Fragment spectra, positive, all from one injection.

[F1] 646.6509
646.6472 [1.000] C43H84NO2+ (precursor); 628.6361 [0.116] C43H82NO+ (H2O lost); 616.6367 [0.025] C42H82NO+ (CH2O lost); 368.3871 [0.015]; 296.2937 [0.076] C19H38NO+;
278.2835 [0.479] C19H36N+; 266.2832 [0.044] C18H36N+; 264.2672 [0.083] C18H34N+
Interpretation: Likely formula C43H85NO3 ([M+H-H2O]+, ion C43H84NO2+). tR 9.0 min.

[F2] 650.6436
650.6445 [0.255] C42H84NO3+ (precursor); 632.6346 [1.000] C42H82NO2+ (H2O lost); 614.6228 [0.101] C42H80NO+ (2 H2O lost); 282.2787 [0.079] C18H36NO+; 264.2684 [0.510] C18H34N+;
252.2685 [0.043] C17H34N+
Interpretation: Level 3: Cer 18:1;O2/24:0 | C42H83NO3 | [M+H]+. tR 9.0 min.

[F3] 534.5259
534.5237 [1.000] C35H68NO2+ (precursor); 516.5139 [0.207] C35H66NO+ (H2O lost); 504.5167 [0.011]; 294.2795 [0.055] C19H36NO+; 282.2791 [0.037] C18H36NO+;
270.2785 [0.010]; 264.2680 [0.316] C18H34N+; 252.2684 [0.027] C17H34N+
Interpretation: ceramide; Cer 18:1;O2/17:0; C35H69NO3; [M+H-H2O]+. Double-bond positions are not determined. tR 8.5 min.

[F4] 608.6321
608.6329 [1.000] C40H82NO2+ (precursor); 591.6081 [0.012] C40H79O2+ (NH3 lost); 590.6204 [0.289] C40H80NO+ (H2O lost); 340.3560 [0.103] C22H46NO+; 286.3108 [0.049] C18H40NO+;
268.2993 [0.284] C18H38N+
Interpretation: Likely formula C40H81NO2 ([M+H]+, ion C40H82NO2+). tR 8.9 min.
Possible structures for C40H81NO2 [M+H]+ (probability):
- N-[(2S,3R)-3-hydroxyoctadecan-2-yl]docosanamide, CCCCCCCCCCCCCCCCCCCCCC(=O)NC(C)C(O)CCCCCCCCCCCCCCC (0.30)
- CCCCCCCCCCCCCCCCCCCCCC(=O)NC(CO)CCCCCCCCCCCCCCCC (in silico) (0.05)
- not listed (0.65)

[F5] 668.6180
668.6161 [1.000] C41H82NO5+ (precursor); 651.5864 [0.050]; 650.6436 [0.231]; 633.5781 [0.563] C41H77O4+ (H2O + NH3 lost); 632.6293 [0.049];
619.5986 [0.032]; 563.4961 [0.022]; 521.4562 [0.036]; 493.4205 [0.029]; 369.3346 [0.284] C23H45O3+;
369.3016 [0.045] C22H41O4+; 339.2877 [0.363] C21H39O3+; 313.3093 [0.018]; 311.2937 [0.088] C20H39O2+; 284.2871 [0.044];
283.2620 [0.067] C18H35O2+; 265.2527 [0.017]; 149.1331 [0.021]
Interpretation: DG 18:1_20:0, C41H78O5, [M+NH4]+; diacylglycerol by its class-specific fragments. tR 8.6 min.

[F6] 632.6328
632.6351 [1.000] C42H82NO2+ (precursor); 614.6247 [0.134] C42H80NO+ (H2O lost); 602.6236 [0.036] C41H80NO+ (CH2O lost); 368.3893 [0.024]; 282.2796 [0.114] C18H36NO+;
264.2692 [0.634] C18H34N+; 252.2685 [0.070] C17H34N+
Interpretation: Ion formula C42H82NO2+; adduct and structure open. Likely class: Sphingolipids. Possibly an in-source product of F2. tR 9.0 min.

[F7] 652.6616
652.6591 [1.000] C42H86NO3+ (precursor); 634.6490 [0.947] C42H84NO2+ (H2O lost); 616.6377 [0.045] C42H82NO+ (2 H2O lost); 368.3886 [0.079] C24H50NO+; 302.3051 [0.035] C18H40NO2+;
284.2943 [0.119] C18H38NO+; 266.2834 [0.051] C18H36N+
Interpretation: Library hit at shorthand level: Cer 42:0;O2 | C42H85NO3 | [M+H]+. Compound class: ceramide. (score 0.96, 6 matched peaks). tR 9.0 min.

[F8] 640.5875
640.5880 [0.348] C39H78NO5+ (precursor); 623.5585 [0.045] C39H75O5+ (NH3 lost); 605.5492 [1.000] C39H73O4+ (H2O + NH3 lost); 341.3052 [0.243] C21H41O3+; 339.2884 [0.203] C21H39O3+
Interpretation: DG 18:0_18:1, C39H74O5, [M+NH4]+; diacylglycerol by its class-specific fragments. tR 8.5 min.

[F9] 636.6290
636.6311 [0.157] C41H82NO3+ (precursor); 618.6189 [1.000] C41H80NO2+ (H2O lost); 600.6068 [0.111] C41H78NO+ (2 H2O lost); 282.2789 [0.052] C18H36NO+; 264.2682 [0.336] C18H34N+;
252.2673 [0.032]; 250.2523 [0.197] C17H32N+; 236.2365 [0.034]
Interpretation: Lipid: Cer 41:1;O2 (C41H81NO3, [M+H]+). tR 8.7 min.

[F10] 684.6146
684.6143 [1.000] C41H82NO6+ (precursor); 523.4721 [0.058] C33H63O4+; 495.4402 [0.260] C31H59O4+; 467.4099 [0.998] C29H55O4+; 439.3781 [0.665] C27H51O4+;
411.3466 [0.204] C25H47O4+; 183.1731 [0.035]
Interpretation: Lipid: TG 38:0 (C41H78O6, [M+NH4]+). tR 9.1 min.

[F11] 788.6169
788.6165 [1.000] C44H87NO8P+ (precursor); 786.0917 [0.009]; 647.6399 [0.017]; 185.0753 [0.032]; 184.0727 [0.308] C5H15NO4P+
Interpretation: Fragments are those of a phosphatidylcholine. Mass fits PC 36:1, C44H86NO8P, as [M+H]+. tR 8.8 min.

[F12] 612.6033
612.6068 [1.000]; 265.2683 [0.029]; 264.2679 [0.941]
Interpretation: No annotation. tR 8.5 min.

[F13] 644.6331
644.6348 [1.000] C43H82NO2+ (precursor); 642.5704 [0.014]; 626.6223 [0.066] C43H80NO+ (H2O lost); 614.6268 [0.009] C42H80NO+ (CH2O lost); 606.6202 [0.007] C40H80NO2+ (C3H2 lost);
296.2961 [0.019] C19H38NO+; 282.2788 [0.023] C18H36NO+; 278.2842 [0.106] C19H36N+; 266.2841 [0.008] C18H36N+; 264.2684 [0.160] C18H34N+;
252.2677 [0.010] C17H34N+
Interpretation: Fragments are those of a ceramide. Mass fits Cer 43:2;O2, C43H83NO3, as [M+H-H2O]+. tR 8.7 min.

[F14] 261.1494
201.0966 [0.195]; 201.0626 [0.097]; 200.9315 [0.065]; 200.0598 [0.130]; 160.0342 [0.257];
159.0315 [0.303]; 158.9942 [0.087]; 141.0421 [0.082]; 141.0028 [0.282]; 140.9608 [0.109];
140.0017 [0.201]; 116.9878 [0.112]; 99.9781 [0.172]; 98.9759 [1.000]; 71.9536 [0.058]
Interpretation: Unknown. tR 8.9 min.

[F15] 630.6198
630.6179 [1.000] C42H80NO2+ (precursor); 612.6061 [0.081] C42H78NO+ (H2O lost); 600.6071 [0.021] C41H78NO+ (CH2O lost); 282.2792 [0.043] C18H36NO+; 280.2635 [0.036] C18H34NO+;
264.2683 [0.274] C18H34N+; 262.2525 [0.234] C18H32N+; 252.2680 [0.024] C17H34N+; 250.2527 [0.019] C17H32N+
Interpretation: Ion formula C42H80NO2+; adduct and structure open. Likely class: Fatty Acyls. tR 8.5 min.

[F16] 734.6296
734.6280 [1.000] C45H84NO6+ (precursor); 717.6021 [0.066] C45H81O6+ (NH3 lost); 699.5921 [0.029] C45H79O5+ (H2O + NH3 lost); 686.6390 [0.170]; 601.5161 [0.038] C39H69O4+;
575.5036 [0.428] C37H67O4+; 573.4858 [0.057] C37H65O4+; 547.4950 [0.022]; 547.4691 [0.034] C35H63O4+; 489.3960 [0.037] C31H53O4+;
465.3955 [0.016]; 463.3777 [0.054] C29H51O4+; 461.3622 [0.145] C29H49O4+; 439.3791 [0.075] C27H51O4+; 437.3642 [0.134] C27H49O4+;
435.3453 [0.071] C27H47O4+; 263.2348 [0.020]; 184.0731 [0.103] C9H12O4+•
Interpretation: Ion formula C45H84NO6+; adduct and structure open. tR 9.1 min.

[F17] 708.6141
708.6111 [1.000] C43H82NO6+ (precursor); 691.5892 [0.024] C43H79O6+ (NH3 lost); 632.6295 [0.046]; 603.5333 [0.089] C39H71O4+; 575.5016 [0.329] C37H67O4+;
549.4877 [0.016] C35H65O4+; 547.4697 [0.022] C35H63O4+; 521.4551 [0.031] C33H61O4+; 519.4388 [0.027] C33H59O4+; 491.4105 [0.027] C31H55O4+;
463.3763 [0.043] C29H51O4+; 437.3613 [0.035] C27H49O4+; 435.3451 [0.364] C27H47O4+; 411.3455 [0.332] C25H47O4+; 409.3308 [0.189] C25H45O4+;
407.3155 [0.014]; 263.2359 [0.028] C18H31O+; 59.0618 [0.113]
Interpretation: Lipid: TG 40:2 (C43H78O6, [M+NH4]+). tR 8.9 min.

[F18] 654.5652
654.5657 [1.000] C39H76NO6+ (precursor); 636.6299 [0.733]; 619.5726 [0.036]; 618.6201 [0.076]; 577.5168 [0.104] C37H69O4+ (C2H7NO2 lost);
549.4868 [0.351] C35H65O4+; 521.4576 [0.051] C33H61O4+; 465.3881 [0.050]; 439.3719 [0.027]; 437.3649 [0.044] C27H49O4+;
409.3325 [0.106] C25H45O4+; 383.3159 [0.179] C23H43O4+; 381.2988 [0.401] C23H41O4+; 355.2845 [0.285] C21H39O4+; 354.3719 [0.026];
300.2876 [0.077] C18H38NO2+; 282.2803 [0.133] C18H36NO+; 264.2697 [0.049] C18H34N+
Interpretation: Level 3: TG 36:1 | C39H72O6 | [M+NH4]+. tR 8.4 min.

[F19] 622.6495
622.6473 [1.000] C41H84NO2+ (precursor); 605.6251 [0.021] C41H81O2+ (NH3 lost); 604.6384 [0.375] C41H82NO+ (H2O lost); 354.3729 [0.114] C23H48NO+; 340.3563 [0.012];
325.3083 [0.024] C21H41O2+; 323.2948 [0.012]; 321.2786 [0.026]; 300.3310 [0.015]; 286.3086 [0.051] C18H40NO+;
282.3159 [0.062] C19H40N+; 268.2989 [0.281] C18H38N+
Interpretation: Likely formula C41H83NO2 ([M+H]+, ion C41H84NO2+). tR 9.1 min.
Possible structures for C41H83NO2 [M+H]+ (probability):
- CCCCCCCCCCCCCCCCCCCCCCC(=O)NC(C)C(O)CCCCCCCCCCCCCCC (in silico) (0.11)
- not listed (0.89)

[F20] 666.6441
666.6368 [1.000] C42H84NO4+ (precursor); 661.5372 [0.029]; 649.6480 [0.019]; 648.6270 [0.366] C42H82NO3+ (H2O lost); 631.5692 [0.100];
630.6528 [0.025]; 630.6206 [0.091] C42H80NO2+ (2 H2O lost); 618.6149 [0.038] C41H80NO2+ (CH4O2 lost); 617.5859 [0.066] C41H77O3+ (CH7NO lost); 607.5625 [0.064] C39H75O4+ (C3H9N lost);
382.3652 [0.020] C24H48NO2+; 367.3175 [0.019]; 311.2955 [0.109] C20H39O2+; 309.2780 [0.022] C20H37O2+; 283.2664 [0.041];
282.2823 [0.021]; 264.2695 [0.121] C18H34N+; 252.2665 [0.037]
Interpretation: Lipid Cer 42:1;O3 (C42H83NO4, [M+H]+); chains and positions are not fixed. tR 8.7 min.

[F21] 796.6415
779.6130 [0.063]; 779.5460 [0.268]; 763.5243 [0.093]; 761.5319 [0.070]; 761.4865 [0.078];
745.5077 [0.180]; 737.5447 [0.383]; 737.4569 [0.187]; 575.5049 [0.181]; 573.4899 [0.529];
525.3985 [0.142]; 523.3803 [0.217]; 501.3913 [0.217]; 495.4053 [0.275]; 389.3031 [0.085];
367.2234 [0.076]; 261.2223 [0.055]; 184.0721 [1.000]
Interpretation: No annotation. tR 9.1 min.

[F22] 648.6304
648.6257 [0.268] C42H82NO3+ (precursor); 630.6172 [1.000] C42H80NO2+ (H2O lost); 612.6062 [0.110] C42H78NO+ (2 H2O lost); 600.6061 [0.034]; 282.2786 [0.077] C18H36NO+;
264.2681 [0.489] C18H34N+; 252.2683 [0.041] C17H34N+
Interpretation: [M+H]+ of Cer 18:1;O2/24:1, C42H81NO3 (rule-based lipid annotation). tR 8.5 min.

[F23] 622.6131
622.6130 [0.194] C40H80NO3+ (precursor); 604.6028 [1.000] C40H78NO2+ (H2O lost); 586.5907 [0.110] C40H76NO+ (2 H2O lost); 574.5901 [0.036]; 282.2800 [0.067] C18H36NO+;
264.2682 [0.466] C18H34N+; 254.2474 [0.039]; 252.2677 [0.038]; 250.2522 [0.045] C17H32N+; 236.2369 [0.249] C16H30N+
Interpretation: Lipid: Cer 40:1;O2 (C40H79NO3, [M+H]+). tR 8.5 min.

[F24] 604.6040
604.6016 [1.000] C40H78NO2+ (precursor); 586.5905 [0.135] C40H76NO+ (H2O lost); 574.5909 [0.035] C39H76NO+ (CH2O lost); 340.3582 [0.021]; 282.2791 [0.095] C18H36NO+;
264.2689 [0.593] C18H34N+; 254.2480 [0.032] C16H32NO+; 252.2686 [0.060] C17H34N+; 250.2522 [0.056] C17H32N+; 236.2372 [0.209] C16H30N+
Interpretation: Ion formula C40H78NO2+; adduct and structure open. Likely class: Sphingolipids. tR 8.5 min.

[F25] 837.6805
837.6830 [1.000] C47H95N2NaO6P+ (precursor); 834.9750 [0.014]; 778.6099 [0.309] C44H86NNaO6P+ (C3H9N lost); 654.6165 [0.160]
Interpretation: Lipid SM 42:1;O2 (C47H95N2O6P, [M+Na]+); chains and positions are not fixed. tR 8.4 min.

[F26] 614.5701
614.5707 [0.202] C37H76NO5+ (precursor); 597.5421 [0.042] C37H73O5+ (NH3 lost); 579.5337 [1.000] C37H71O4+ (H2O + NH3 lost); 341.3049 [0.372] C21H41O3+; 327.2877 [0.068] C20H39O3+;
313.2733 [0.346] C19H37O3+; 264.2679 [0.168] C18H34N+
Interpretation: diacylglycerol; DG 16:0_18:0; C37H72O5; [M+NH4]+. tR 8.4 min.

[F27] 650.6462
650.6439 [0.450] C42H84NO3+ (precursor); 632.6310 [1.000] C42H82NO2+ (H2O lost); 614.6198 [0.082] C42H80NO+ (2 H2O lost); 302.3023 [0.032]; 282.2778 [0.089] C18H36NO+;
266.2766 [0.046]; 265.2708 [0.053]; 264.2689 [0.388] C18H34N+; 252.2680 [0.048] C17H34N+
Interpretation: Head-group and chain ions give ceramide: Cer 18:1;O2/24:0, C42H83NO3, [M+H]+. Double-bond positions are not determined. tR 8.4 min.

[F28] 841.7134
841.7141 [1.000] C49H98N2O6P+ (precursor); 837.6823 [0.060]; 782.6231 [0.034]; 781.6159 [0.015]; 778.6097 [0.098];
658.6298 [0.012]; 654.6169 [0.108]; 614.6243 [0.008]; 184.0730 [0.247] C5H15NO4P+
Interpretation: sphingomyelin; SM 44:2;O2; C49H97N2O6P; [M+H]+. Sum composition; the individual chains are not resolved. tR 8.4 min.

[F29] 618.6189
618.6171 [1.000] C41H80NO2+ (precursor); 600.6058 [0.157] C41H78NO+ (H2O lost); 588.6060 [0.045] C40H78NO+ (CH2O lost); 354.3718 [0.026]; 282.2782 [0.126] C18H36NO+;
268.2625 [0.028] C17H34NO+; 264.2678 [0.674] C18H34N+; 252.2673 [0.079] C17H34N+; 250.2516 [0.173] C17H32N+
Interpretation: Ion formula C41H80NO2+; adduct and structure open. Likely class: Sphingolipids. tR 8.7 min.

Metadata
Preparation in this study: Serum lipid extraction.
Run details: method: LC-QTOF positive mode; run type: pooled QC
Study: Metabolomics Workbench ST000688 - GNPS - Biomarkers for different types of Multiple Scelerosis (MS) (BMS vs SPMS lipidomics)
Tags: Metabolomics Workbench, ST000688, MS analysis
Repository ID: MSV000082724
